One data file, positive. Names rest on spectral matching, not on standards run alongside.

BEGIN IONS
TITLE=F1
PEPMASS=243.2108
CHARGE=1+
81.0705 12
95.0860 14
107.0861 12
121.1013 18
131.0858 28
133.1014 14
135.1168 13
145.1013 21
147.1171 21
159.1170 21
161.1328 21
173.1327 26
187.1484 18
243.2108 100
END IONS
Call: The ion is C18H27+. RT = 10.3 min.
Peak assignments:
  81.0705: C6H9+ loss of C12H18
  95.0860: C7H11+ loss of C11H16
  107.0861: C8H11+ loss of C10H16
  121.1013: C9H13+ loss of C9H14
  131.0858: C10H11+ loss of C8H16
  133.1014: C10H13+ loss of C8H14
  135.1168: C10H15+ loss of C8H12
  145.1013: C11H13+ loss of C7H14
  147.1171: C11H15+ loss of C7H12
  159.1170: C12H15+ loss of C6H12
  161.1328: C12H17+ loss of C6H10
  173.1327: C13H17+ loss of C5H10
  187.1484: C14H19+ loss of C4H8
  243.2108: precursor

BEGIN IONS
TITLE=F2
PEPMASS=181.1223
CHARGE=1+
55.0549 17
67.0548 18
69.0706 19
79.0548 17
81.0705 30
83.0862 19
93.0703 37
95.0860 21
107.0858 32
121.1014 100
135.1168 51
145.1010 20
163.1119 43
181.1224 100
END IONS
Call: Tentative: Dihydroactinidiolide (C11H16O2, [M+H]+), CC1(C)CCCC2(C)OC(=O)C=C12, or a close isomer. RT = 10.3 min.
Peak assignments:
  55.0549: C4H7+ loss of C7H10O2
  67.0548: C5H7+ loss of C6H10O2
  69.0706: C5H9+ loss of C6H8O2
  79.0548: C6H7+ loss of C5H10O2
  81.0705: C6H9+ loss of C5H8O2
  83.0862: C6H11+ loss of C5H6O2
  93.0703: C7H9+ loss of C4H8O2
  95.0860: C7H11+ loss of C4H6O2
  107.0858: C8H11+ loss of C3H6O2
  121.1014: C9H13+ loss of C2H4O2
  135.1168: C10H15+ loss of CH2O2
  145.1010: C11H13+ loss of 2 H2O
  163.1119: C11H15O+ loss of H2O
  181.1224: precursor

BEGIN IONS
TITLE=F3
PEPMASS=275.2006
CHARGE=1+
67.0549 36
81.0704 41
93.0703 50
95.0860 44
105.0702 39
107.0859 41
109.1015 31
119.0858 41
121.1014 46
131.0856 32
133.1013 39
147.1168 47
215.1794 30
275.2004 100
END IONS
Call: The ion is C18H27O2+. RT = 10.3 min.
Peak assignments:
  67.0549: C5H7+
  81.0704: C6H9+ loss of C12H18O2
  93.0703: C7H9+ loss of C11H18O2
  95.0860: C7H11+ loss of C11H16O2
  105.0702: C8H9+ loss of C10H18O2
  107.0859: C8H11+ loss of C10H16O2
  109.1015: C8H13+ loss of C10H14O2
  119.0858: C9H11+ loss of C9H16O2
  121.1014: C9H13+ loss of C9H14O2
  131.0856: C10H11+ loss of C8H16O2
  133.1013: C10H13+ loss of C8H14O2
  147.1168: C11H15+ loss of C7H12O2
  215.1794: C16H23+ loss of C2H4O2
  275.2004: precursor

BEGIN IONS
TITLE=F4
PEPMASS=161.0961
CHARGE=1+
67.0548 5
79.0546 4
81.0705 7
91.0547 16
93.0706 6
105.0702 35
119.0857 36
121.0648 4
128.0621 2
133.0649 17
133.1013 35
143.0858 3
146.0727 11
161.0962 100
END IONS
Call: The ion is C11H13O+. RT = 10.3 min.
Peak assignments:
  67.0548: C5H7+ loss of C6H6O
  79.0546: C6H7+ loss of C5H6O
  81.0705: C6H9+ loss of C5H4O
  91.0547: C7H7+ loss of C4H6O
  93.0706: C7H9+ loss of C4H4O
  105.0702: C8H9+ loss of C3H4O
  119.0857: C9H11+ loss of C2H2O
  121.0648: C8H9O+ loss of C3H4
  133.0649: C9H9O+ loss of C2H4
  133.1013: C10H13+ loss of CO
  143.0858: C11H11+ loss of H2O
  146.0727: C10H10O+•
  161.0962: precursor

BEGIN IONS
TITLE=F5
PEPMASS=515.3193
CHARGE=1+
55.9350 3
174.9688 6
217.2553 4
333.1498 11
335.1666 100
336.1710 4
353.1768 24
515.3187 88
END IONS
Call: Unknown. RT = 10.4 min

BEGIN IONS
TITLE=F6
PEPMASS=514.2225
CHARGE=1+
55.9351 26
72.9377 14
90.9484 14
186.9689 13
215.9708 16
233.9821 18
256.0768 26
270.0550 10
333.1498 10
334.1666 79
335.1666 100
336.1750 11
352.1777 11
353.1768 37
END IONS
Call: Unknown. RT = 10.4 min

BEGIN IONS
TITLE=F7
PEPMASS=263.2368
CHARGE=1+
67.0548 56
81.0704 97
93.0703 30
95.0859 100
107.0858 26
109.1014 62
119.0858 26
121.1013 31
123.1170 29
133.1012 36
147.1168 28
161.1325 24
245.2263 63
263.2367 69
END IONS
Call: The ion is C18H31O+. RT = 10.4 min.
Peak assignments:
  67.0548: C5H7+ loss of C13H24O
  81.0704: C6H9+ loss of C12H22O
  93.0703: C7H9+ loss of C11H22O
  95.0859: C7H11+ loss of C11H20O
  107.0858: C8H11+ loss of C10H20O
  109.1014: C8H13+ loss of C10H18O
  119.0858: C9H11+ loss of C9H20O
  121.1013: C9H13+ loss of C9H18O
  123.1170: C9H15+ loss of C9H16O
  133.1012: C10H13+ loss of C8H18O
  147.1168: C11H15+ loss of C7H16O
  161.1325: C12H17+ loss of C6H14O
  245.2263: C18H29+ loss of H2O
  263.2367: precursor

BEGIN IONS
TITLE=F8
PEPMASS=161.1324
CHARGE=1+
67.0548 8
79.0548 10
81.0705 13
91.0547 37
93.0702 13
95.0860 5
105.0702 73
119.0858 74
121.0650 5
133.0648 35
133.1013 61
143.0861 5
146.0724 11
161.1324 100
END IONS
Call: The ion is C12H17+. RT = 10.4 min.
Peak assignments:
  67.0548: C5H7+ loss of C7H10
  79.0548: C6H7+ loss of C6H10
  81.0705: C6H9+ loss of C6H8
  91.0547: C7H7+ loss of C5H10
  93.0702: C7H9+ loss of C5H8
  95.0860: C7H11+ loss of C5H6
  105.0702: C8H9+ loss of C4H8
  119.0858: C9H11+ loss of C3H6
  133.1013: C10H13+ loss of C2H4
  161.1324: precursor

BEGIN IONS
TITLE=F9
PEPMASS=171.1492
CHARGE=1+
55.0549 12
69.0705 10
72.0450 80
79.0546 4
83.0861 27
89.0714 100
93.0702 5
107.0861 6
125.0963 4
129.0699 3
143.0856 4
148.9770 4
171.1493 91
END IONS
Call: C9H19N2O+; most likely C9H18N2O as [M+H]+. No structure assigned. RT = 10.4 min.
Peak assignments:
  55.0549: C4H7+ loss of C5H12N2O
  69.0705: C5H9+ loss of C4H10N2O
  72.0450: C3H6NO+ loss of C6H13N
  79.0546: C6H7+ loss of C3H12N2O
  83.0861: C6H11+ loss of C3H8N2O
  89.0714: C3H9N2O+ loss of C6H10
  93.0702: C7H9+ loss of C2H10N2O
  107.0861: C8H11+ loss of CH8N2O
  125.0963: C8H13O+ loss of CH6N2
  171.1493: precursor
Possible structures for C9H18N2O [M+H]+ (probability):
  3-Cyclohexyl-1,1-dimethylurea, CN(C)C(=O)NC1CCCCC1 (0.37)
  none of these (0.63)

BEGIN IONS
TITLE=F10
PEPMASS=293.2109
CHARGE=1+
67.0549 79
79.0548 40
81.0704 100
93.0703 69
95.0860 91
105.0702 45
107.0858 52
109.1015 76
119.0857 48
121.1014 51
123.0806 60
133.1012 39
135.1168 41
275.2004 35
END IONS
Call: The ion is C18H29O3+. RT = 10.4 min.
Peak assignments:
  67.0549: C5H7+
  79.0548: C6H7+
  81.0704: C6H9+
  93.0703: C7H9+
  95.0860: C7H11+ loss of C11H18O3
  105.0702: C8H9+ loss of C10H20O3
  107.0858: C8H11+ loss of C10H18O3
  109.1015: C8H13+ loss of C10H16O3
  119.0857: C9H11+ loss of C9H18O3
  121.1014: C9H13+ loss of C9H16O3
  123.0806: C8H11O+ loss of C10H18O2
  133.1012: C10H13+ loss of C8H16O3
  135.1168: C10H15+ loss of C8H14O3
  275.2004: C18H27O2+ loss of H2O

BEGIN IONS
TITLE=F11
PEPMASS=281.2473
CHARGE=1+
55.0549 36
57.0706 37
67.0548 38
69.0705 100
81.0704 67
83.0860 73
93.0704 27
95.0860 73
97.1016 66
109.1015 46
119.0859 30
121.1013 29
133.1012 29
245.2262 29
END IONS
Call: The ion is C18H33O2+. RT = 10.4 min.
Peak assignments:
  55.0549: C4H7+
  57.0706: C4H9+
  67.0548: C5H7+
  69.0705: C5H9+
  81.0704: C6H9+
  83.0860: C6H11+ loss of C12H22O2
  93.0704: C7H9+ loss of C11H24O2
  95.0860: C7H11+ loss of C11H22O2
  97.1016: C7H13+ loss of C11H20O2
  109.1015: C8H13+ loss of C10H20O2
  119.0859: C9H11+ loss of C9H22O2
  121.1013: C9H13+ loss of C9H20O2
  133.1012: C10H13+ loss of C8H20O2
  245.2262: C18H29+ loss of 2 H2O

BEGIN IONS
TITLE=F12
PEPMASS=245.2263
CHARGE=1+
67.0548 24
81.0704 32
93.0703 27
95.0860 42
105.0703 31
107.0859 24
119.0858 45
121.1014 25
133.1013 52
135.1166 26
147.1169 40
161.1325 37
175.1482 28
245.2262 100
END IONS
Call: The ion is C18H29+. Possibly an in-source product of F7. RT = 10.4 min.
Peak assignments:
  67.0548: C5H7+ loss of C13H22
  81.0704: C6H9+ loss of C12H20
  93.0703: C7H9+ loss of C11H20
  95.0860: C7H11+ loss of C11H18
  105.0703: C8H9+ loss of C10H20
  107.0859: C8H11+ loss of C10H18
  119.0858: C9H11+ loss of C9H18
  121.1014: C9H13+ loss of C9H16
  133.1013: C10H13+ loss of C8H16
  135.1166: C10H15+ loss of C8H14
  147.1169: C11H15+ loss of C7H14
  161.1325: C12H17+ loss of C6H12
  175.1482: C13H19+ loss of C5H10
  245.2262: precursor

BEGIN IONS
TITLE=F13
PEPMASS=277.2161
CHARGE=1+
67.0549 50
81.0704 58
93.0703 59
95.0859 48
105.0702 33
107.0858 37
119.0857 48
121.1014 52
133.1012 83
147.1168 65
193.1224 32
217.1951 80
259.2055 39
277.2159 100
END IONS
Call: The ion is C18H29O2+. RT = 10.4 min.
Peak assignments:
  67.0549: C5H7+
  81.0704: C6H9+ loss of C12H20O2
  93.0703: C7H9+ loss of C11H20O2
  95.0859: C7H11+ loss of C11H18O2
  105.0702: C8H9+ loss of C10H20O2
  107.0858: C8H11+ loss of C10H18O2
  119.0857: C9H11+ loss of C9H18O2
  121.1014: C9H13+ loss of C9H16O2
  133.1012: C10H13+ loss of C8H16O2
  147.1168: C11H15+ loss of C7H14O2
  193.1224: C12H17O2+ loss of C6H12
  217.1951: C16H25+ loss of C2H4O2
  259.2055: C18H27O+ loss of H2O
  277.2159: precursor

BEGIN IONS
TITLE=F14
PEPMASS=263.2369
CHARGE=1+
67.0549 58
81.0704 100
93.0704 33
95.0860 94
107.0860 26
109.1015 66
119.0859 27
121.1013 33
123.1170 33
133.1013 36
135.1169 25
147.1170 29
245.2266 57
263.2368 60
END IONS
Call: The ion is C18H31O+. RT = 10.4 min.
Peak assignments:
  67.0549: C5H7+ loss of C13H24O
  81.0704: C6H9+ loss of C12H22O
  93.0704: C7H9+ loss of C11H22O
  95.0860: C7H11+ loss of C11H20O
  107.0860: C8H11+ loss of C10H20O
  109.1015: C8H13+ loss of C10H18O
  119.0859: C9H11+ loss of C9H20O
  121.1013: C9H13+ loss of C9H18O
  123.1170: C9H15+ loss of C9H16O
  133.1013: C10H13+ loss of C8H18O
  135.1169: C10H15+ loss of C8H16O
  147.1170: C11H15+ loss of C7H16O
  245.2266: C18H29+ loss of H2O
  263.2368: precursor

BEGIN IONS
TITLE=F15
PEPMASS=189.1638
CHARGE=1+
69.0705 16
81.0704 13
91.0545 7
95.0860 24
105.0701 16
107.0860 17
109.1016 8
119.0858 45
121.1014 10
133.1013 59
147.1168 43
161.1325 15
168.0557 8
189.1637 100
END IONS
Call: The ion is C14H21+. RT = 10.5 min.
Peak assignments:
  69.0705: C5H9+ loss of C9H12
  81.0704: C6H9+ loss of C8H12
  91.0545: C7H7+ loss of C7H14
  95.0860: C7H11+ loss of C7H10
  105.0701: C8H9+ loss of C6H12
  107.0860: C8H11+ loss of C6H10
  109.1016: C8H13+ loss of C6H8
  119.0858: C9H11+ loss of C5H10
  121.1014: C9H13+ loss of C5H8
  133.1013: C10H13+ loss of C4H8
  147.1168: C11H15+ loss of C3H6
  161.1325: C12H17+ loss of C2H4
  189.1637: precursor

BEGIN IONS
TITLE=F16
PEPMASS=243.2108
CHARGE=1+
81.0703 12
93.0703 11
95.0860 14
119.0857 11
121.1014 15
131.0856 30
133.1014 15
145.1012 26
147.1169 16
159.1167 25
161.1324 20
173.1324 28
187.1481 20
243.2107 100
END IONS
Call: The ion is C18H27+. RT = 10.5 min.
Peak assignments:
  81.0703: C6H9+ loss of C12H18
  93.0703: C7H9+ loss of C11H18
  95.0860: C7H11+ loss of C11H16
  119.0857: C9H11+ loss of C9H16
  121.1014: C9H13+ loss of C9H14
  131.0856: C10H11+ loss of C8H16
  133.1014: C10H13+ loss of C8H14
  145.1012: C11H13+ loss of C7H14
  147.1169: C11H15+ loss of C7H12
  159.1167: C12H15+ loss of C6H12
  161.1324: C12H17+ loss of C6H10
  173.1324: C13H17+ loss of C5H10
  187.1481: C14H19+ loss of C4H8
  243.2107: precursor
Possible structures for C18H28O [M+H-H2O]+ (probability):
  CCC=CCC=CCC=CC=CC(O)CC=CCC (in silico) (0.04)
  CCC=CCC=CC=CC(O)CC=CCC=CCC (in silico) (0.03)
  CCC=CCC=CCC=CCC=CC=CC(O)CC (in silico) (0.03)
  none of these (0.90)

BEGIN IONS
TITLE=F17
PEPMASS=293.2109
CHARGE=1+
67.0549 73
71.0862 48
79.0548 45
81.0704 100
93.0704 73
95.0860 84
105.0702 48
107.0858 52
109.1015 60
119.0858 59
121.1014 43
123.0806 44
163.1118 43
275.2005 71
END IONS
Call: The ion is C18H29O3+. RT = 10.5 min.
Peak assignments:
  67.0549: C5H7+
  71.0862: C5H11+
  79.0548: C6H7+
  81.0704: C6H9+
  93.0704: C7H9+
  95.0860: C7H11+ loss of C11H18O3
  105.0702: C8H9+ loss of C10H20O3
  107.0858: C8H11+ loss of C10H18O3
  109.1015: C8H13+ loss of C10H16O3
  119.0858: C9H11+ loss of C9H18O3
  121.1014: C9H13+ loss of C9H16O3
  123.0806: C8H11O+ loss of C10H18O2
  163.1118: C11H15O+ loss of C7H14O2
  275.2005: C18H27O2+ loss of H2O

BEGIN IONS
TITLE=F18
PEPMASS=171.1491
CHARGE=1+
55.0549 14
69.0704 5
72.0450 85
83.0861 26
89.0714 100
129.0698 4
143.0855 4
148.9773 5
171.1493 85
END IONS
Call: C9H19N2O+; most likely C9H18N2O as [M+H]+. No structure assigned. RT = 10.5 min.
Peak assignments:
  55.0549: C4H7+ loss of C5H12N2O
  69.0704: C5H9+ loss of C4H10N2O
  72.0450: C3H6NO+ loss of C6H13N
  83.0861: C6H11+ loss of C3H8N2O
  89.0714: C3H9N2O+ loss of C6H10
  171.1493: precursor
Possible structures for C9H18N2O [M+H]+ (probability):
  3-Cyclohexyl-1,1-dimethylurea, CN(C)C(=O)NC1CCCCC1 (0.38)
  none of these (0.62)

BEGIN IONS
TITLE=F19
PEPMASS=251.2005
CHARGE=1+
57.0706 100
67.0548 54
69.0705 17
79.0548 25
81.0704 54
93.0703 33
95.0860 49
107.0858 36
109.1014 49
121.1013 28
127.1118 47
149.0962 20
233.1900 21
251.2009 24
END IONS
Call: The ion is C16H27O2+. RT = 10.5 min.
Peak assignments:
  57.0706: C4H9+ loss of C12H18O2
  67.0548: C5H7+ loss of C11H20O2
  69.0705: C5H9+ loss of C11H18O2
  79.0548: C6H7+ loss of C10H20O2
  81.0704: C6H9+ loss of C10H18O2
  93.0703: C7H9+ loss of C9H18O2
  95.0860: C7H11+ loss of C9H16O2
  107.0858: C8H11+ loss of C8H16O2
  109.1014: C8H13+ loss of C8H14O2
  121.1013: C9H13+ loss of C7H14O2
  127.1118: C8H15O+ loss of C8H12O
  149.0962: C10H13O+ loss of C6H14O
  233.1900: C16H25O+ loss of H2O
  251.2009: precursor

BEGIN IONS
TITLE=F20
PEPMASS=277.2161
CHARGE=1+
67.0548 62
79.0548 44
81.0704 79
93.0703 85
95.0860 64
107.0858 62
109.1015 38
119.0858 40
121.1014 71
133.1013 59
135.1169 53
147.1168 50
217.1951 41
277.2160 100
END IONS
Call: The ion is C18H29O2+. RT = 10.5 min.
Peak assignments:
  67.0548: C5H7+
  79.0548: C6H7+ loss of C12H22O2
  81.0704: C6H9+ loss of C12H20O2
  93.0703: C7H9+ loss of C11H20O2
  95.0860: C7H11+ loss of C11H18O2
  107.0858: C8H11+ loss of C10H18O2
  109.1015: C8H13+ loss of C10H16O2
  119.0858: C9H11+ loss of C9H18O2
  121.1014: C9H13+ loss of C9H16O2
  133.1013: C10H13+ loss of C8H16O2
  135.1169: C10H15+ loss of C8H14O2
  147.1168: C11H15+ loss of C7H14O2
  217.1951: C16H25+ loss of C2H4O2
  277.2160: precursor

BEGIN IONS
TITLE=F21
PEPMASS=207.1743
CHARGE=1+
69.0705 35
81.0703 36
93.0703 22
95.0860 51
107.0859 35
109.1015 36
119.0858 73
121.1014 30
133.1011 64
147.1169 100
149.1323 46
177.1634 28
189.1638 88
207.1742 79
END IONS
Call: The ion is C14H23O+. RT = 10.5 min.
Peak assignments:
  69.0705: C5H9+ loss of C9H14O
  81.0703: C6H9+ loss of C8H14O
  93.0703: C7H9+ loss of C7H14O
  95.0860: C7H11+ loss of C7H12O
  107.0859: C8H11+ loss of C6H12O
  109.1015: C8H13+ loss of C6H10O
  119.0858: C9H11+ loss of C5H12O
  121.1014: C9H13+ loss of C5H10O
  133.1011: C10H13+ loss of C4H10O
  147.1169: C11H15+ loss of C3H8O
  149.1323: C11H17+ loss of C3H6O
  177.1634: C13H21+ loss of CH2O
  189.1638: C14H21+ loss of H2O
  207.1742: precursor

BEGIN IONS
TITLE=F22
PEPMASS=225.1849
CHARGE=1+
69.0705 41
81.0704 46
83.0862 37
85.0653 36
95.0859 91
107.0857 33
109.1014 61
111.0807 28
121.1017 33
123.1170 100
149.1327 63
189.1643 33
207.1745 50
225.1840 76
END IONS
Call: The ion is C14H25O2+. RT = 10.5 min.
Peak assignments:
  69.0705: C5H9+ loss of C9H16O2
  81.0704: C6H9+ loss of C8H16O2
  83.0862: C6H11+ loss of C8H14O2
  85.0653: C5H9O+ loss of C9H16O
  95.0859: C7H11+ loss of C7H14O2
  107.0857: C8H11+ loss of C6H14O2
  109.1014: C8H13+ loss of C6H12O2
  111.0807: C7H11O+ loss of C7H14O
  121.1017: C9H13+ loss of C5H12O2
  123.1170: C9H15+ loss of C5H10O2
  149.1327: C11H17+ loss of C3H8O2
  189.1643: C14H21+ loss of 2 H2O
  207.1745: C14H23O+ loss of H2O
  225.1840: precursor

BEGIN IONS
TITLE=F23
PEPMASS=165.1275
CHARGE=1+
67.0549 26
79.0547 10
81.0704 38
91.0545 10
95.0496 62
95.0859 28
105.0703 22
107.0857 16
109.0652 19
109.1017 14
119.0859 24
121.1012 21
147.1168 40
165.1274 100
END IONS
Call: The ion is C11H17O+. RT = 10.5 min.
Peak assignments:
  67.0549: C5H7+ loss of C6H10O
  79.0547: C6H7+ loss of C5H10O
  81.0704: C6H9+ loss of C5H8O
  91.0545: C7H7+ loss of C4H10O
  95.0496: C6H7O+ loss of C5H10
  95.0859: C7H11+ loss of C4H6O
  105.0703: C8H9+ loss of C3H8O
  107.0857: C8H11+ loss of C3H6O
  109.0652: C7H9O+ loss of C4H8
  109.1017: C8H13+ loss of C3H4O
  119.0859: C9H11+ loss of C2H6O
  121.1012: C9H13+ loss of C2H4O
  147.1168: C11H15+ loss of H2O
  165.1274: precursor

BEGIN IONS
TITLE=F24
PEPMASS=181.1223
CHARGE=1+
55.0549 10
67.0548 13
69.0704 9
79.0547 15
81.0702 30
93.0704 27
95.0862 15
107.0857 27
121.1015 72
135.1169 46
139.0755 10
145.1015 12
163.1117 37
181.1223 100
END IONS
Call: Dihydroactinidiolide, C11H16O2, [M+H]+, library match (level 2). SMILES CC1(C)CCCC2(C)OC(=O)C=C12. RT = 10.6 min.
Peak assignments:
  55.0549: C4H7+ loss of C7H10O2
  67.0548: C5H7+ loss of C6H10O2
  69.0704: C5H9+ loss of C6H8O2
  79.0547: C6H7+ loss of C5H10O2
  81.0702: C6H9+ loss of C5H8O2
  93.0704: C7H9+ loss of C4H8O2
  95.0862: C7H11+ loss of C4H6O2
  107.0857: C8H11+ loss of C3H6O2
  121.1015: C9H13+ loss of C2H4O2
  135.1169: C10H15+ loss of CH2O2
  139.0755: C8H11O2+ loss of C3H6
  145.1015: C11H13+ loss of 2 H2O
  163.1117: C11H15O+ loss of H2O
  181.1223: precursor

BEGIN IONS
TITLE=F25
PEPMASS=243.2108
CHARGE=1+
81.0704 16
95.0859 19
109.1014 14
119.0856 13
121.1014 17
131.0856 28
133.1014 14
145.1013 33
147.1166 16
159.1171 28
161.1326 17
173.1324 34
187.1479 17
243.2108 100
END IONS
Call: The ion is C18H27+. RT = 10.6 min.
Peak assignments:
  81.0704: C6H9+ loss of C12H18
  95.0859: C7H11+ loss of C11H16
  109.1014: C8H13+ loss of C10H14
  119.0856: C9H11+ loss of C9H16
  121.1014: C9H13+ loss of C9H14
  131.0856: C10H11+ loss of C8H16
  133.1014: C10H13+ loss of C8H14
  145.1013: C11H13+ loss of C7H14
  147.1166: C11H15+ loss of C7H12
  159.1171: C12H15+ loss of C6H12
  161.1326: C12H17+ loss of C6H10
  173.1324: C13H17+ loss of C5H10
  187.1479: C14H19+ loss of C4H8
  243.2108: precursor
Possible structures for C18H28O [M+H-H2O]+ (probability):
  CCC=CCC=CCC=CC=CC(O)CC=CCC (in silico) (0.04)
  CCC=CCC=CC=CC(O)CC=CCC=CCC (in silico) (0.03)
  CCC=CCC=CCC=CCC=CC=CC(O)CC (in silico) (0.03)
  none of these (0.90)

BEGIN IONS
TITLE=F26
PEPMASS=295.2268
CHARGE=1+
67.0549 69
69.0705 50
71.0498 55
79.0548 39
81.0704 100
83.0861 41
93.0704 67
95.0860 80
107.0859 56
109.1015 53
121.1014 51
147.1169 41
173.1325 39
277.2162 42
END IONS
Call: The ion is C18H31O3+. RT = 10.6 min.
Peak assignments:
  67.0549: C5H7+
  69.0705: C5H9+
  71.0498: C4H7O+
  79.0548: C6H7+
  81.0704: C6H9+
  83.0861: C6H11+
  93.0704: C7H9+
  95.0860: C7H11+
  107.0859: C8H11+ loss of C10H20O3
  109.1015: C8H13+ loss of C10H18O3
  121.1014: C9H13+ loss of C9H18O3
  147.1169: C11H15+ loss of C7H16O3
  277.2162: C18H29O2+ loss of H2O

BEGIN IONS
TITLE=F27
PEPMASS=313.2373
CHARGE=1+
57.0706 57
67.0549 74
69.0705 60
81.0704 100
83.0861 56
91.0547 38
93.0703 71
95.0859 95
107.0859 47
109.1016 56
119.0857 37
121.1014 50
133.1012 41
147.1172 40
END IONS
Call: The ion is C18H33O4+. RT = 10.6 min.
Peak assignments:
  57.0706: C4H9+
  67.0549: C5H7+
  69.0705: C5H9+
  81.0704: C6H9+
  83.0861: C6H11+
  91.0547: C7H7+
  93.0703: C7H9+
  95.0859: C7H11+
  107.0859: C8H11+
  109.1016: C8H13+
  119.0857: C9H11+ loss of C9H22O4
  121.1014: C9H13+ loss of C9H20O4
  133.1012: C10H13+ loss of C8H20O4
  147.1172: C11H15+ loss of C7H18O4

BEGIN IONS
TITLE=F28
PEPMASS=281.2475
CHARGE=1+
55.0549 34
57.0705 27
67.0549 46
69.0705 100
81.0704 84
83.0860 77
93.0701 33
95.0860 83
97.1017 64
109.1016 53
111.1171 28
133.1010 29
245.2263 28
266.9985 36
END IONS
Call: The ion is C18H33O2+. RT = 10.6 min.
Peak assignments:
  55.0549: C4H7+
  57.0705: C4H9+
  67.0549: C5H7+
  69.0705: C5H9+
  81.0704: C6H9+
  83.0860: C6H11+ loss of C12H22O2
  93.0701: C7H9+ loss of C11H24O2
  95.0860: C7H11+ loss of C11H22O2
  97.1017: C7H13+ loss of C11H20O2
  109.1016: C8H13+ loss of C10H20O2
  111.1171: C8H15+ loss of C10H18O2
  133.1010: C10H13+ loss of C8H20O2
  245.2263: C18H29+ loss of 2 H2O

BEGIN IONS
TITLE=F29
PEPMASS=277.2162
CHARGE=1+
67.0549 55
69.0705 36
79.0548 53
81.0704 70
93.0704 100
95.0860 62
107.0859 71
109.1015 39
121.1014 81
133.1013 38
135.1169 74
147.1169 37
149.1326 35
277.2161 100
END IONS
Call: The ion is C18H29O2+. RT = 10.6 min.
Peak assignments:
  67.0549: C5H7+
  69.0705: C5H9+
  79.0548: C6H7+ loss of C12H22O2
  81.0704: C6H9+ loss of C12H20O2
  93.0704: C7H9+ loss of C11H20O2
  95.0860: C7H11+ loss of C11H18O2
  107.0859: C8H11+ loss of C10H18O2
  109.1015: C8H13+ loss of C10H16O2
  121.1014: C9H13+ loss of C9H16O2
  133.1013: C10H13+ loss of C8H16O2
  135.1169: C10H15+ loss of C8H14O2
  147.1169: C11H15+ loss of C7H14O2
  149.1326: C11H17+ loss of C7H12O2
  277.2161: precursor

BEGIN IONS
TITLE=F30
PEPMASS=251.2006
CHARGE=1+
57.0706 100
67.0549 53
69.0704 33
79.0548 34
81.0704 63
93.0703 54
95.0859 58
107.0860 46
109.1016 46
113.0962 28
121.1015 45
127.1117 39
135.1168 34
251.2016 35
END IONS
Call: The ion is C16H27O2+. RT = 10.6 min.
Peak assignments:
  57.0706: C4H9+ loss of C12H18O2
  67.0549: C5H7+ loss of C11H20O2
  69.0704: C5H9+ loss of C11H18O2
  79.0548: C6H7+ loss of C10H20O2
  81.0704: C6H9+ loss of C10H18O2
  93.0703: C7H9+ loss of C9H18O2
  95.0859: C7H11+ loss of C9H16O2
  107.0860: C8H11+ loss of C8H16O2
  109.1016: C8H13+ loss of C8H14O2
  113.0962: C7H13O+ loss of C9H14O
  121.1015: C9H13+ loss of C7H14O2
  127.1117: C8H15O+ loss of C8H12O
  135.1168: C10H15+ loss of C6H12O2
  251.2016: precursor

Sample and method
Species: Phormidium molle SAG 26.99
Instrument: Q Exactive HF
Study design: A panel of cyanobacterial strains was grown and sampled as culture supernatant (solid-phase extracted) and as cell pellet extract for non-targeted LC-MS/MS metabolomics. The study supports a native metabolomics screen for chymotrypsin-binding protease inhibitors. Blanks, a medium control and a QC are included.
Preparation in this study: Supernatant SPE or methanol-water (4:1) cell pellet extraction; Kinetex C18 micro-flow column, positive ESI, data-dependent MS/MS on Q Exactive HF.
Material: culture supernatant (SPE)
Method: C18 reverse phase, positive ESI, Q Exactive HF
Extract: solid-phase extraction of supernatant
Dataset: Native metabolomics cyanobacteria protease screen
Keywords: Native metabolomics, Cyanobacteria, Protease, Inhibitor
